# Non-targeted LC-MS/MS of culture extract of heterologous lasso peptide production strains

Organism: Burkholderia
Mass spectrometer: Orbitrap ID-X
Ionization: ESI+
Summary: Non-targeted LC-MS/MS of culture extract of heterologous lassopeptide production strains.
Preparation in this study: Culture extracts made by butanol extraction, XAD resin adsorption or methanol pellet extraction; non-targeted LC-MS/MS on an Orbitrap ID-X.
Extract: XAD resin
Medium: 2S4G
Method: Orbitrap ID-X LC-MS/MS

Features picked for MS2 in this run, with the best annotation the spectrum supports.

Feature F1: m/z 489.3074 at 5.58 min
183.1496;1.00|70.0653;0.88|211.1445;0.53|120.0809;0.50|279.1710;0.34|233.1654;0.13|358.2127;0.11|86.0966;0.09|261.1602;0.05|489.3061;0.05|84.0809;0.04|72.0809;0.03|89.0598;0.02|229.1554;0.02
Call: Ion C26H41N4O5+, likely [M+H]+ of C26H40N4O5; structure open.
Structure candidates for C26H40N4O5 [M+H]+, most likely first: CCC(C)C(NC(=O)C(NC(=O)C1CCCN1C(=O)C(N)Cc1ccccc1)C(C)CC)C(=O)O (in silico), p=8%; CCC(C)C(NC(=O)C1CCCN1C(=O)C(N)Cc1ccccc1)C(=O)NC(CC(C)C)C(=O)O (in silico), p=4%; CCC(C)C(NC(=O)C(CC(C)C)NC(=O)C1CCCN1C(=O)C(N)Cc1ccccc1)C(=O)O (in silico), p=3%; not listed, p=85%
Annotated peaks: 70.0653 C4H8N+; 86.0966 C5H12N+; 120.0809 C8H10N+; 183.1496 C10H19N2O+; 211.1445 C11H19N2O2+; 233.1654 C14H21N2O+; 261.1602 C15H21N2O2+; 279.1710 C15H23N2O3+; 358.2127 C20H28N3O3+ (loss of C6H13NO2); 489.3061 precursor

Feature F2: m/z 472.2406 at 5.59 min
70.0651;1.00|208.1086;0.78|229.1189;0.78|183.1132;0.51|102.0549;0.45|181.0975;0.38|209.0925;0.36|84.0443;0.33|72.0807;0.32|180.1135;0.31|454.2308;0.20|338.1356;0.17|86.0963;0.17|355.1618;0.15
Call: Ion C20H34N5O8+, likely [M+H]+ of C20H33N5O8; structure open.
Structure candidates for C20H33N5O8 [M+H]+, most likely first: CC(C)C(NC(=O)C(CCC(=O)O)NC(=O)C1CCCN1C(=O)C(N)CCC(N)=O)C(=O)O (in silico), p=12%; not listed, p=88%
Annotated peaks: 70.0651 C4H8N+; 72.0807 C4H10N+; 84.0443 C4H6NO+; 86.0963 C5H12N+; 102.0549 C4H8NO2+; 180.1135 C9H14N3O+; 181.0975 C9H13N2O2+; 183.1132 C9H15N2O2+; 208.1086 C10H14N3O2+; 209.0925 C10H13N2O3+; 229.1189 C10H17N2O4+; 338.1356 C15H20N3O6+ (loss of C5H14N2O2); 355.1618 C15H23N4O6+ (loss of C5H11NO2); 454.2308 C20H32N5O7+ (loss of H2O)

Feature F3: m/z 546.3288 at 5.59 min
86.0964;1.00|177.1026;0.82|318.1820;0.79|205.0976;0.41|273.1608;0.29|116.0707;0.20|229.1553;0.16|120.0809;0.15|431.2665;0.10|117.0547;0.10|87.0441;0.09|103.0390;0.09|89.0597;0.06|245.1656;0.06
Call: Ion C28H44N5O6+, likely [M+H]+ of C28H43N5O6; structure open.
Annotated peaks: 86.0964 C5H12N+; 87.0441 C4H7O2+; 103.0390 C4H7O3+; 116.0707 C5H10NO2+; 117.0547 C5H9O3+; 120.0809 C8H10N+; 177.1026 C10H13N2O+; 205.0976 C11H13N2O2+; 229.1553 C11H21N2O3+; 245.1656 C15H21N2O+; 273.1608 C16H21N2O2+; 318.1820 C17H24N3O3+; 431.2665 C23H35N4O4+ (loss of C5H9NO2)

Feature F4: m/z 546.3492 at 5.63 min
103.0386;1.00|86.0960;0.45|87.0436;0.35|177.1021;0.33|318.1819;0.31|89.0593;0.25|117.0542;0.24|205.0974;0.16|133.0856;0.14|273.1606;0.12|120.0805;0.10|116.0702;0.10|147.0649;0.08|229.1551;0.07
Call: The ion is C24H52NO12+.
Annotated peaks: 87.0436 C4H7O2+; 89.0593 C4H9O2+; 103.0386 C4H7O3+; 117.0542 C5H9O3+; 133.0856 C6H13O3+; 147.0649 C6H11O4+

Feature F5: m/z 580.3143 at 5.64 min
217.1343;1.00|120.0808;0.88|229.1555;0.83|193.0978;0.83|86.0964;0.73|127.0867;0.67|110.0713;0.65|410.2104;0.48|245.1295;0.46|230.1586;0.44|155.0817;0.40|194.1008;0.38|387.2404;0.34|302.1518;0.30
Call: Ion C31H42N5O6+, likely [M+H]+ of C31H41N5O6; structure open.
Annotated peaks: 86.0964 C5H12N+; 110.0713 C5H8N3+; 120.0808 C8H10N+; 193.0978 C10H13N2O2+; 217.1343 C13H17N2O+; 229.1555 C11H21N2O3+; 245.1295 C14H17N2O2+; 387.2404 C21H31N4O3+ (loss of C10H11NO3); 410.2104 C28H28NO2+ (loss of C3H14N4O4)

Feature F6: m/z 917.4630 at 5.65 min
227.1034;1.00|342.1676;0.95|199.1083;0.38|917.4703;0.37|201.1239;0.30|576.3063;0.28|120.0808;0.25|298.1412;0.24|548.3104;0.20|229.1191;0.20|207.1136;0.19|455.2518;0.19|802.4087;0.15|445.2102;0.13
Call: Ion C43H65N8O14+, likely [M+H]+ of C43H64N8O14; structure open.
Annotated peaks: 120.0808 C8H10N+; 199.1083 C9H15N2O3+; 201.1239 C9H17N2O3+; 207.1136 C11H15N2O2+; 576.3063 C33H42N3O6+; 917.4703 precursor

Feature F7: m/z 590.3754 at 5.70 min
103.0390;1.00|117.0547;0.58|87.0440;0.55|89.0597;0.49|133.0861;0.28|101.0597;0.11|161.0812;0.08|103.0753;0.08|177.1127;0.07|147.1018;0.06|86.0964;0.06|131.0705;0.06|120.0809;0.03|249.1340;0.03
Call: Ion C26H56NO13+, likely [M+NH4]+ of C26H52O13; structure open.
Structure candidates for C26H52O13 [M+NH4]+, most likely first: COC(=O)COCCOCCOCCOCCOCCOCCOCCOCCOCCOCCOC(C)C, p=7%; CC(C)(C)OC(=O)COCCOCCOCCOCCOCCOCCOCCOCCOCCOCCO, p=5%; not listed, p=88%
Annotated peaks: 87.0440 C4H7O2+; 89.0597 C4H9O2+; 101.0597 C5H9O2+; 103.0390 C4H7O3+; 103.0753 C5H11O2+; 117.0547 C5H9O3+; 131.0705 C6H11O3+; 133.0861 C6H13O3+; 147.1018 C7H15O3+; 161.0812 C7H13O4+; 177.1127 C8H17O4+

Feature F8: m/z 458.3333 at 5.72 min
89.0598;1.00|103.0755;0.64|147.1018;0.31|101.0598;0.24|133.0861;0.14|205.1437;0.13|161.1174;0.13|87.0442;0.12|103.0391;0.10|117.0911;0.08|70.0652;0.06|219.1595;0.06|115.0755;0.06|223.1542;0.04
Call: Ion C21H48NO9+, likely [M+NH4]+ of C21H44O9; structure open.
Annotated peaks: 87.0442 C4H7O2+; 89.0598 C4H9O2+; 101.0598 C5H9O2+; 103.0391 C4H7O3+; 103.0755 C5H11O2+; 115.0755 C6H11O2+; 117.0911 C6H13O2+; 133.0861 C6H13O3+; 147.1018 C7H15O3+; 161.1174 C8H17O3+; 205.1437 C10H21O4+; 219.1595 C11H23O4+; 223.1542 C10H23O5+

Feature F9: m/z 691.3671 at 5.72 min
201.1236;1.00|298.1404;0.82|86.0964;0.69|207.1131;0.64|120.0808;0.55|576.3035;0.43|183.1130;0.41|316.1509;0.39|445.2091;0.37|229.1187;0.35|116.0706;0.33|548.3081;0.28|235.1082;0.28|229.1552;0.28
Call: Ion C33H51N6O10+, likely [M+H]+ of C33H50N6O10; structure open.
Annotated peaks: 86.0964 C5H12N+; 116.0706 C5H10NO2+; 120.0808 C8H10N+; 183.1130 C9H15N2O2+; 201.1236 C9H17N2O3+; 207.1131 C11H15N2O2+; 229.1187 C10H17N2O4+; 229.1552 C11H21N2O3+; 235.1082 C12H15N2O3+; 298.1404 C13H20N3O5+; 316.1509 C13H22N3O6+; 445.2091 C22H29N4O6+; 548.3081 C27H42N5O7+ (loss of C6H9NO3); 576.3035 C28H42N5O8+ (loss of C5H9NO2)

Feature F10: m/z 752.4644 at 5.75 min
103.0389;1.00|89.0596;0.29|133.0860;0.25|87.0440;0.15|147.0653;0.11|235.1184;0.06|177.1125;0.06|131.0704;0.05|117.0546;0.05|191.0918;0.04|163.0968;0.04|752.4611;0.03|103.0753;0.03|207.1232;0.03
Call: Ion C33H70NO17+, likely [M+NH4]+ of C33H66O17; structure open.
Annotated peaks: 87.0440 C4H7O2+; 89.0596 C4H9O2+; 103.0389 C4H7O3+; 117.0546 C5H9O3+; 131.0704 C6H11O3+; 133.0860 C6H13O3+; 147.0653 C6H11O4+; 177.1125 C8H17O4+; 235.1184 C10H19O6+; 752.4611 precursor

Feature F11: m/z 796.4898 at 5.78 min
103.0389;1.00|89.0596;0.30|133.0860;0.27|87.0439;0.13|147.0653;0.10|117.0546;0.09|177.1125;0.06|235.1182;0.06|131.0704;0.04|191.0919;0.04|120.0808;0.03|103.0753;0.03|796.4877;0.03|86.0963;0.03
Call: Ion C35H74NO18+, likely [M+NH4]+ of C35H70O18; structure open.
Annotated peaks: 87.0439 C4H7O2+; 89.0596 C4H9O2+; 103.0389 C4H7O3+; 117.0546 C5H9O3+; 131.0704 C6H11O3+; 133.0860 C6H13O3+; 147.0653 C6H11O4+; 177.1125 C8H17O4+; 235.1182 C10H19O6+; 796.4877 precursor

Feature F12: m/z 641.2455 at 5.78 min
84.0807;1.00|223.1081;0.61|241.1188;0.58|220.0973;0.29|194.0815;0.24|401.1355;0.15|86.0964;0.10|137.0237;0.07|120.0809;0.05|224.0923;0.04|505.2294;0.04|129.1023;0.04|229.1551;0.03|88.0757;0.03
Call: Ion C31H37N4O11+, likely [M+H]+ of C31H36N4O11; structure open.
Structure candidates for C31H36N4O11 [M+H]+, most likely first: O=C(NCCCCC(NC(=O)c1cccc(O)c1O)C(=O)NCCC(O)CNC(=O)c1cccc(O)c1O)c1cccc(O)c1O (in silico), p=9%; O=C(NCCCCC(NC(=O)c1cccc(O)c1O)C(=O)NCCC(CO)NC(=O)c1cccc(O)c1O)c1cccc(O)c1O (in silico), p=4%; not listed, p=87%
Annotated peaks: 84.0807 C5H10N+; 86.0964 C5H12N+; 120.0809 C8H10N+; 137.0237 C7H5O3+; 194.0815 C10H12NO3+; 220.0973 C12H14NO3+; 223.1081 C11H15N2O3+; 224.0923 C11H14NO4+; 241.1188 C11H17N2O4+; 401.1355 C20H21N2O7+

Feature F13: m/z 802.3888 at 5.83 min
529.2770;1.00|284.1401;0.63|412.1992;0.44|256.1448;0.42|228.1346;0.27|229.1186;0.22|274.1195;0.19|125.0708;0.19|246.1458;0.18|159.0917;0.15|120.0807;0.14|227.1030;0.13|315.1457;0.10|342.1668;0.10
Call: Ion C40H52N9O9+, likely [M+H]+ of C40H51N9O9; structure open.
Annotated peaks: 120.0807 C8H10N+; 125.0708 C6H9N2O+; 159.0917 C10H11N2+; 227.1030 C10H15N2O4+; 228.1346 C10H18N3O3+; 229.1186 C10H17N2O4+; 256.1448 C15H18N3O+; 274.1195 C14H16N3O3+; 284.1401 C16H18N3O2+; 315.1457 C16H19N4O3+; 529.2770 C26H37N6O6+

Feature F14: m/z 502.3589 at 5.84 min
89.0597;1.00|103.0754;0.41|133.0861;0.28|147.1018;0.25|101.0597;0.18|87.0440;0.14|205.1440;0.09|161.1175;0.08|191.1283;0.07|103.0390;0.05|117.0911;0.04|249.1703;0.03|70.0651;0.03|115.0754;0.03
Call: Ion C23H52NO10+, likely [M+NH4]+ of C23H48O10; structure open. Class: Organooxygen compounds.
Annotated peaks: 87.0440 C4H7O2+; 89.0597 C4H9O2+; 101.0597 C5H9O2+; 103.0390 C4H7O3+; 103.0754 C5H11O2+; 133.0861 C6H13O3+; 147.1018 C7H15O3+; 161.1175 C8H17O3+; 191.1283 C9H19O4+; 205.1440 C10H21O4+

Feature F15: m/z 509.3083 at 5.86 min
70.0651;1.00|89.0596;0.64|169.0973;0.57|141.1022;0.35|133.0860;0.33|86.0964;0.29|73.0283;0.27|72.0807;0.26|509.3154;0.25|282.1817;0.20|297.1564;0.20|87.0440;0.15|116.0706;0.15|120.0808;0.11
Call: Ion C24H41N6O6+, likely [M+H]+ of C24H40N6O6; structure open.
Annotated peaks: 70.0651 C4H8N+; 72.0807 C4H10N+; 73.0283 C3H5O2+; 86.0964 C5H12N+; 87.0440 C4H7O2+; 116.0706 C5H10NO2+; 120.0808 C8H10N+; 141.1022 C7H13N2O+; 169.0973 C8H13N2O2+; 282.1817 C14H24N3O3+; 297.1564 C13H21N4O4+

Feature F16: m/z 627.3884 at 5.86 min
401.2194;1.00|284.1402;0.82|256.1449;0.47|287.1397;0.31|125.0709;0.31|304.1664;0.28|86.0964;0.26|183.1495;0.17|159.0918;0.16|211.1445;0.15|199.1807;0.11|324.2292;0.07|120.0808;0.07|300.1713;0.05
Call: Ion C33H51N6O6+, likely [M+H]+ of C33H50N6O6; structure open. Class: Polypeptides.
Structure candidates for C33H50N6O6 [M+H]+, most likely first: CCC(C)C(N)C(=O)NC(C(=O)N1CCCC1C(=O)NC(Cc1c[nH]c2ccccc12)C(=O)NC(C(=O)O)C(C)C)C(C)CC (in silico), p=8%; CCC(C)C(NC(=O)C(N)CC(C)C)C(=O)N1CCCC1C(=O)NC(Cc1c[nH]c2ccccc12)C(=O)NC(C(=O)O)C(C)C (in silico), p=7%; not listed, p=85%
Annotated peaks: 86.0964 C5H12N+; 120.0808 C8H10N+; 125.0709 C6H9N2O+; 159.0918 C10H11N2+; 183.1495 C10H19N2O+; 199.1807 C11H23N2O+; 211.1445 C11H19N2O2+; 256.1449 C15H18N3O+; 284.1402 C16H18N3O2+; 287.1397 C16H19N2O3+; 300.1713 C17H22N3O2+; 304.1664 C16H22N3O3+; 324.2292 C17H30N3O3+; 401.2194 C21H29N4O4+

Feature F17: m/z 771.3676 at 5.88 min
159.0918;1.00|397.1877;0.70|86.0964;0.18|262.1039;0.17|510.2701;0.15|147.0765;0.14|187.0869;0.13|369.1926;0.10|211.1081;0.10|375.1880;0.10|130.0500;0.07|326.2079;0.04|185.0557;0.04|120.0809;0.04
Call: Ion C36H51N8O11+, likely [M+H]+ of C36H50N8O11; structure open.
Annotated peaks: 86.0964 C5H12N+; 130.0500 C5H8NO3+; 147.0765 C5H11N2O3+; 159.0918 C10H11N2+; 187.0869 C11H11N2O+; 211.1081 C10H15N2O3+

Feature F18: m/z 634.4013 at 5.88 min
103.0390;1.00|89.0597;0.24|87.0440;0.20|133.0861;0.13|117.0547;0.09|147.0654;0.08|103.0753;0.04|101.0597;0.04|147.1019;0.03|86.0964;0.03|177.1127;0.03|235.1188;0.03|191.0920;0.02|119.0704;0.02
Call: Ion C28H60NO14+, likely [M+NH4]+ of C28H56O14; structure open.
Structure candidates for C28H56O14 [M+NH4]+, most likely first: CC(C)(C)OC(=O)COCCOCCOCCOCCOCCOCCOCCOCCOCCOCCOCCO, p=34%; COC(=O)COCCOCCOCCOCCOCCOCCOCCOCCOCCOCCOCCOC(C)C, p=12%; CCOCCOCCOCCOCCOCCOCCOCCOCCOCCOCCOCCOCCC(=O)OC, p=5%; not listed, p=49%
Annotated peaks: 87.0440 C4H7O2+; 89.0597 C4H9O2+; 103.0390 C4H7O3+; 103.0753 C5H11O2+; 117.0547 C5H9O3+; 133.0861 C6H13O3+; 147.0654 C6H11O4+

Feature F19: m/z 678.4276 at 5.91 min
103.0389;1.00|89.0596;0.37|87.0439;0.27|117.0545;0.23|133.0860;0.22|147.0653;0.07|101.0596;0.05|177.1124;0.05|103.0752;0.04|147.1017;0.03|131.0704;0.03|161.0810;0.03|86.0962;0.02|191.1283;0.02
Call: Ion C30H64NO15+, likely [M+NH4]+ of C30H60O15; structure open.
Structure candidates for C30H60O15 [M+NH4]+, most likely first: CC(C)(C)OC(=O)COCCOCCOCCOCCOCCOCCOCCOCCOCCOCCOCCOCCO, p=16%; COC(=O)COCCOCCOCCOCCOCCOCCOCCOCCOCCOCCOCCOCCOC(C)C, p=8%; not listed, p=76%
Annotated peaks: 87.0439 C4H7O2+; 89.0596 C4H9O2+; 101.0596 C5H9O2+; 103.0389 C4H7O3+; 103.0752 C5H11O2+; 117.0545 C5H9O3+; 133.0860 C6H13O3+; 147.0653 C6H11O4+; 177.1124 C8H17O4+

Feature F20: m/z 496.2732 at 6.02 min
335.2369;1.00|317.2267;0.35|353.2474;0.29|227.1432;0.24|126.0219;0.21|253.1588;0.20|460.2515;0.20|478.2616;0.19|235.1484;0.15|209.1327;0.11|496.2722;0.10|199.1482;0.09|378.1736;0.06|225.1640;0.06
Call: The ion is C26H42NO6S+. Class: Steroids and steroid derivatives.
Annotated peaks: 126.0219 C2H8NO3S+; 199.1482 C15H19+; 209.1327 C16H17+; 225.1640 C17H21+; 227.1432 C16H19O+; 235.1484 C18H19+; 253.1588 C18H21O+; 317.2267 C24H29+ (loss of C2H13NO6S); 335.2369 C24H31O+ (loss of C2H11NO5S); 353.2474 C24H33O2+ (loss of C2H9NO4S); 378.1736 C20H28NO4S+ (loss of C6H14O2); 460.2515 C26H38NO4S+ (loss of 2 H2O); 478.2616 C26H40NO5S+ (loss of H2O); 496.2722 precursor

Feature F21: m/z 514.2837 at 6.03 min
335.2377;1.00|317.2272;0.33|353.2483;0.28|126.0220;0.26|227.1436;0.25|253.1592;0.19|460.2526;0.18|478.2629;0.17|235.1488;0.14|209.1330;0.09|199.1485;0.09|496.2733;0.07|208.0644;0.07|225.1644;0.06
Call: The ion is C26H44NO7S+.
Annotated peaks: 126.0220 C2H8NO3S+; 199.1485 C15H19+; 208.0644 C7H14NO4S+; 209.1330 C16H17+; 225.1644 C17H21+; 227.1436 C16H19O+; 235.1488 C18H19+; 253.1592 C18H21O+; 317.2272 C24H29+ (loss of C2H15NO7S); 335.2377 C24H31O+ (loss of C2H13NO6S); 353.2483 C24H33O2+ (loss of C2H11NO5S); 460.2526 C26H38NO4S+ (loss of 3 H2O); 478.2629 C26H40NO5S+ (loss of 2 H2O); 496.2733 C26H42NO6S+ (loss of H2O)

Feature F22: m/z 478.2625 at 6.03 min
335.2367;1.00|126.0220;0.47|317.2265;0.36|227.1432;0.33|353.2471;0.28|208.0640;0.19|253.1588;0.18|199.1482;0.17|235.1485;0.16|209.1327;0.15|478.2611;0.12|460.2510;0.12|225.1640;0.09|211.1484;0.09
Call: The ion is C26H40NO5S+.
Annotated peaks: 126.0220 C2H8NO3S+; 199.1482 C15H19+; 208.0640 C7H14NO4S+; 209.1327 C16H17+; 211.1484 C16H19+; 225.1640 C17H21+; 227.1432 C16H19O+; 235.1485 C18H19+; 253.1588 C18H21O+; 317.2265 C24H29+ (loss of C2H11NO5S); 335.2367 C24H31O+ (loss of C2H9NO4S); 353.2471 C24H33O2+ (loss of C2H7NO3S); 460.2510 C26H38NO4S+ (loss of H2O); 478.2611 precursor

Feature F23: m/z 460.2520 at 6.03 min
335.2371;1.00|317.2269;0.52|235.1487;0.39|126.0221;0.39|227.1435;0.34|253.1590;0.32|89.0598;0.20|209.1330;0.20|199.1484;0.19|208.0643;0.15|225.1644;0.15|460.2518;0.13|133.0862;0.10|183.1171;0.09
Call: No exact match. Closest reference: a known compound, CC(CCC(=O)NCCS(=O)(=O)O)C1CCC2C3C(O)CC4CC(=O)CCC4(C)C3CC(O)C12C ([M+H-2H2O]+ 478.2622), shifted by -18.0106 (-H2O). That gives C26H38NO4S+. The link is tentative. Possibly an in-source product of F20.
Annotated peaks: 126.0221 C2H8NO3S+; 183.1171 C14H15+; 199.1484 C15H19+; 208.0643 C7H14NO4S+; 209.1330 C16H17+; 225.1644 C17H21+; 227.1435 C16H19O+; 235.1487 C18H19+; 253.1590 C18H21O+; 317.2269 C24H29+ (loss of C2H9NO4S); 335.2371 C24H31O+ (loss of C2H7NO3S); 460.2518 precursor

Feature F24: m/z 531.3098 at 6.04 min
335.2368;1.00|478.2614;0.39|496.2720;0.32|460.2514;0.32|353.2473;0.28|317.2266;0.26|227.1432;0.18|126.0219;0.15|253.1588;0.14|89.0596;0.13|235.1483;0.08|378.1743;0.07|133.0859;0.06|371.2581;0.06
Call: Ion C26H47N2O7S+, likely [M+NH4]+ of C26H43NO7S; structure open. Class: Steroids and steroid derivatives.
Structure candidates for C26H43NO7S [M+NH4]+, most likely first: 7-oxo-taurodeoxycholate, CC(CCC(=O)NCCS(=O)(=O)O)C1CCC2C3C(=O)CC4CC(O)CCC4(C)C3CC(O)C12C, p=44%; not listed, p=56%
Annotated peaks: 126.0219 C2H8NO3S+; 227.1432 C16H19O+; 371.2581 C24H35O3+ (loss of C2H12N2O4S); 460.2514 C26H38NO4S+ (loss of H9NO3); 478.2614 C26H40NO5S+ (loss of 2 H2O + NH3); 496.2720 C26H42NO6S+ (loss of H2O + NH3)

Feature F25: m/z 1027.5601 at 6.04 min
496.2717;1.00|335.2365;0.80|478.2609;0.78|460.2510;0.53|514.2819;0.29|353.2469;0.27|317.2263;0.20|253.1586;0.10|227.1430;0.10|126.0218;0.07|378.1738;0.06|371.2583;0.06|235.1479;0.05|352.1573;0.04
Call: The ion is C52H87N2O14S2+. Class: Steroids and steroid derivatives.
Annotated peaks: 126.0218 C2H8NO3S+; 227.1430 C16H19O+; 371.2583 C24H35O3+; 378.1738 C20H28NO4S+; 460.2510 C26H38NO4S+

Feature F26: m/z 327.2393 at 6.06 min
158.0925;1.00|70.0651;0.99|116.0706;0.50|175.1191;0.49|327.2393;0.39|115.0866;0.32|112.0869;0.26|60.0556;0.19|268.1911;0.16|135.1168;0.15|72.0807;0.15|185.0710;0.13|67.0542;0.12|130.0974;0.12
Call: Ion C16H31N4O3+, likely [M+H]+ of C16H30N4O3; structure open. Class: Carboxylic acids and derivatives.
Annotated peaks: 67.0542 C5H7+; 70.0651 C4H8N+; 72.0807 C4H10N+; 112.0869 C5H10N3+; 115.0866 C5H11N2O+; 116.0706 C5H10NO2+; 130.0974 C5H12N3O+ (loss of C11H19NO2); 135.1168 C10H15+ (loss of C6H16N4O3); 158.0925 C6H12N3O2+ (loss of C10H19NO); 175.1191 C6H15N4O2+ (loss of C10H16O); 268.1911 C15H26NO3+ (loss of CH5N3); 327.2393 precursor

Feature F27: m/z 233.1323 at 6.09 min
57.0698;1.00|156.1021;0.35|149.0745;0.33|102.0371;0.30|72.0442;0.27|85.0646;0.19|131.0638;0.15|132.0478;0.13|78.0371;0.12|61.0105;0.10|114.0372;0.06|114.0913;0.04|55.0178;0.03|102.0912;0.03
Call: Ion C10H21N2O2S+, likely [M+H]+ of C10H20N2O2S; structure open.
Structure candidates for C10H20N2O2S [M+H]+, most likely first: CCC(C)C(=O)NCCC(=O)NCCS (in silico), p=15%; not listed, p=85%
Annotated peaks: 57.0698 C4H9+ (loss of C6H12N2O2S); 61.0105 C2H5S+ (loss of C8H16N2O2); 72.0442 C3H6NO+ (loss of C7H15NOS); 78.0371 C2H8NS+ (loss of C8H13NO2); 85.0646 C5H9O+ (loss of C5H12N2OS); 102.0371 C4H8NS+ (loss of C6H13NO2); 114.0372 C5H8NS+ (loss of C5H13NO2); 131.0638 C5H11N2S+ (loss of C5H10O2); 132.0478 C5H10NOS+ (loss of C5H11NO); 149.0745 C5H13N2OS+ (loss of C5H8O); 156.1021 C8H14NO2+ (loss of C2H7NS)

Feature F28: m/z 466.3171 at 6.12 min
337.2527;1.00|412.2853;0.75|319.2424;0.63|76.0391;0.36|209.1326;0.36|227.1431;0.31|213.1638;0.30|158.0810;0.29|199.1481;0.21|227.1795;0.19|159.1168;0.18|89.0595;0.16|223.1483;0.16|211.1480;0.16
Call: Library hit: glycocholic acid; C26H43NO6; [M+H]+; CC(CCC(=O)NCC(=O)O)C1CCC2C3C(O)CC4CC(O)CCC4(C)C3CC(O)C12C. A positional isomer or stereoisomer could give the same spectrum.
Annotated peaks: 76.0391 C2H6NO2+; 158.0810 C7H12NO3+; 159.1168 C12H15+; 199.1481 C15H19+; 209.1326 C16H17+; 211.1480 C16H19+; 213.1638 C16H21+; 223.1483 C17H19+; 227.1431 C16H19O+; 227.1795 C17H23+; 319.2424 C24H31+ (loss of C2H13NO6); 337.2527 C24H33O+ (loss of C2H11NO5); 412.2853 C26H38NO3+ (loss of 3 H2O)

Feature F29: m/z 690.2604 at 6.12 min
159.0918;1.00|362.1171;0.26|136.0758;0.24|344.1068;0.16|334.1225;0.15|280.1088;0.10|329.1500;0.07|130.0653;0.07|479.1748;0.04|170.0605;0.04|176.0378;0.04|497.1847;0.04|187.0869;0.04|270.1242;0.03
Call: Ion C35H40N5O8S+, likely [M+H]+ of C35H39N5O8S; structure open.
Structure candidates for C35H39N5O8S [M+H]+, most likely first: CS(=O)CCC(NC=O)C(=O)NC(Cc1c[nH]c2ccccc12)C(=O)NC(Cc1ccc(O)cc1)C(=O)NC(Cc1ccccc1)C(=O)O (in silico), p=15%; not listed, p=85%
Annotated peaks: 130.0653 C9H8N+; 136.0758 C8H10NO+; 159.0918 C10H11N2+; 170.0605 C11H8NO+

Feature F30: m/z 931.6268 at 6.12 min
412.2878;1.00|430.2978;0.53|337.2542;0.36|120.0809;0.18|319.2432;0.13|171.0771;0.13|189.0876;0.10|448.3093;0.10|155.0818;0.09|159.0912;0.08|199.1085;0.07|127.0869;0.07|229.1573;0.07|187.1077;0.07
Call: The ion is C52H87N2O12+. Class: Steroids and steroid derivatives.
Structure candidates for C26H43NO6 [2M+H]+, most likely first: glycocholic acid, CC(CCC(=O)NCC(=O)O)C1CCC2C3C(O)CC4CC(O)CCC4(C)C3CC(O)C12C, p=30%; CC(CCC(=O)NCC(=O)O)C1CCC2C3(O)CCC4CC(O)CCC4(C)C3CC(O)C12C, p=10%; not listed, p=60%
Annotated peaks: 120.0809 C8H10N+; 159.0912 C10H11N2+; 171.0771 C7H11N2O3+; 187.1077 C8H15N2O3+; 189.0876 C7H13N2O4+; 199.1085 C9H15N2O3+; 319.2432 C24H31+; 337.2542 C24H33O+; 412.2878 C29H36N2+•; 430.2978 C29H38N2O+•

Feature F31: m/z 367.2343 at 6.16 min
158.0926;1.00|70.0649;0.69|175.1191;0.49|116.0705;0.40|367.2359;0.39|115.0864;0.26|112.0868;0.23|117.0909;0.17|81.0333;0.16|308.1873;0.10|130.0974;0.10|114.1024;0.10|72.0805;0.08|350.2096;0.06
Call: Ion C18H31N4O4+, likely [M+H]+ of C18H30N4O4; structure open. Class: Carboxylic acids and derivatives.
Structure candidates for C18H30N4O4 [M+H]+, most likely first: NC(N)=NCCCC(NC(=O)CCCCCCCc1ccco1)C(=O)O (in silico), p=12%; CCC=CCC1C(=O)CCC1CC(=O)NC(CCCNC(=N)N)C(=O)O (in silico), p=5%; not listed, p=83%
Annotated peaks: 70.0649 C4H8N+; 72.0805 C4H10N+; 81.0333 C5H5O+; 112.0868 C5H10N3+; 114.1024 C5H12N3+; 115.0864 C5H11N2O+; 116.0705 C5H10NO2+; 117.0909 C6H13O2+; 130.0974 C5H12N3O+; 158.0926 C6H12N3O2+; 175.1191 C6H15N4O2+ (loss of C12H16O2); 367.2359 precursor

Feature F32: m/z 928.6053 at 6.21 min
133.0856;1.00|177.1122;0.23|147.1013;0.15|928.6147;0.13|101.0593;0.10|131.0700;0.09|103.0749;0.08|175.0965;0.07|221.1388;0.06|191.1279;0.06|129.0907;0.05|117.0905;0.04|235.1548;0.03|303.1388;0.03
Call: No confident match or formula.

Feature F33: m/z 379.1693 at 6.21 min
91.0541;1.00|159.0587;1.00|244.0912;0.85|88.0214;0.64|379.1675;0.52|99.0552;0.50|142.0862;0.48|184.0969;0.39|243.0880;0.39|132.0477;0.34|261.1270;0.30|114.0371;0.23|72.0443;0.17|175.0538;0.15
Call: The ion is C19H27N2O4S+.
Structure candidates for C19H28N2O5S [M+H-H2O]+, most likely first: CC(C)(CO)C(O)C(=O)NCCC(=O)NCCSC(=O)Cc1ccccc1 (in silico), p=13%; not listed, p=87%
Annotated peaks: 72.0443 C3H6NO+; 88.0214 C3H6NS+; 91.0541 C7H7+; 99.0552 C4H7N2O+; 114.0371 C5H8NS+; 132.0477 C5H10NOS+; 142.0862 C7H12NO2+; 159.0587 C6H11N2OS+; 184.0969 C9H14NO3+ (loss of C10H13NOS); 244.0912 C15H16OS+•; 261.1270 C11H21N2O3S+ (loss of C8H6O); 379.1675 precursor
